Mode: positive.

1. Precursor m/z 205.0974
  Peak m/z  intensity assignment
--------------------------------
  132.0768          6
  144.0797         12 C10H10N+
  146.0607         26  C9H8NO+
  147.0621          7
  159.0932          6 C10H11N2+
  170.0616          2
  171.0648          3
  186.0147          2
  188.0710        100 C11H10NO2+
  189.0752          9
  201.9275          3
Assignment: The ion is C11H13N2O2+. Class: Indoles and derivatives. (p = 1.00). Retention 77 s.

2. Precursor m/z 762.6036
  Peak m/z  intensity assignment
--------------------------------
  117.9577          8
  184.0741        100
  185.0721         11
  186.0766          6
  206.8972          7
  295.1108          8
  383.1646          7
  458.6921          7
  577.6243          7 C40H81O+
  605.8477          7
  608.7771          8
  706.4566          7
  708.5244          7
  758.5616          8
  759.5698          7
  759.6452          8
  760.5713         10
  762.5945         15 C42H85NO8P+ (precursor)
Assignment: Level 3: PC 34:0 | C42H84NO8P | [M+H]+. Retention 336 s.

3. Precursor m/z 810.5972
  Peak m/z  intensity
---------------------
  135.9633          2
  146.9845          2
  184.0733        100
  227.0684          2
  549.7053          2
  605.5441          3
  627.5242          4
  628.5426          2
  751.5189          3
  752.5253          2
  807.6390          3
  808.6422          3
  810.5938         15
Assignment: The ion is C44H86NNaO8P+. Class: Glycerophospholipids. (p = 0.95). Retention 339 s.

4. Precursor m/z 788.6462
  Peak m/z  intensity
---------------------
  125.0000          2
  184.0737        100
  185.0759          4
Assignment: C45H91NO7P+; most likely C45H90NO7P as [M+H]+. No structure assigned. (p = 0.99). Retention 340 s.

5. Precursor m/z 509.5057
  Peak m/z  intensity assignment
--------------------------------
  226.2165          7 C14H28NO+
  243.2427         10 C14H31N2O+
  253.2630         23 C16H33N2+
  254.2489         68 C16H32NO+
  255.2535         26
  256.2562          7
  271.2778         13
  272.2567          6 C16H34NO2+
  272.2800          7
  281.2941         18 C18H37N2+
  282.2787         91 C18H36NO+
  283.2619         22 C18H35O2+
  299.3064         22 C18H39N2O+
  309.3228          7 C20H41N2+
  310.3063         13
  327.3431         16
  507.3238          6
  509.5079        100 C32H65N2O2+ (precursor)
Assignment: C32H65N2O2+; most likely C32H64N2O2 as [M+H]+. No structure assigned. Class: Fatty Acyls. (p = 0.92). Retention 424 s.
Chance of each structure for C32H64N2O2 [M+H]+: N-[2-(tetradecanoylamino)ethyl]hexadecanamide, CCCCCCCCCCCCCCCC(=O)NCCNC(=O)CCCCCCCCCCCCC 50%; something else 50%

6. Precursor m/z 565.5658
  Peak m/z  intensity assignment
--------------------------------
   90.9731          5
  269.0047          6
  281.2919         15 C18H37N2+
  282.2797        100 C18H36NO+
  283.2856         22
  299.3090         16 C18H39N2O+
  300.3035          7
  301.3311          5
  309.3269         12 C20H41N2+
  309.7128          5
  310.3116         56 C20H40NO+
  311.3204         12
  327.3344         10 C20H43N2O+
  366.1856          5
  563.0140          6
  563.3148          5
  563.4681          7
  565.5648         92 C36H73N2O2+ (precursor)
Assignment: C36H73N2O2+; most likely C36H72N2O2 as [M+H]+. No structure assigned. (p = 0.96). Retention 444 s.
Chance of each structure for C36H72N2O2 [M+H]+: N-[2-(hexadecanoylamino)ethyl]octadecanamide, CCCCCCCCCCCCCCCCCC(=O)NCCNC(=O)CCCCCCCCCCCCCCC 59%; something else 41%

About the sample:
Species: Homo sapiens
Mass spectrometer: maXis
Preparation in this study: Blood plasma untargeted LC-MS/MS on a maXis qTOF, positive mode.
Sample metadata: method: LC-MS/MS positive mode maXis; material: blood plasma; time: 300 min after dosing; treatment: probe drugs (omeprazole, dextromethorphan, caffeine, midazolam); clinical group: before antibiotics
Dataset: INN - Drug Metabolism Blood
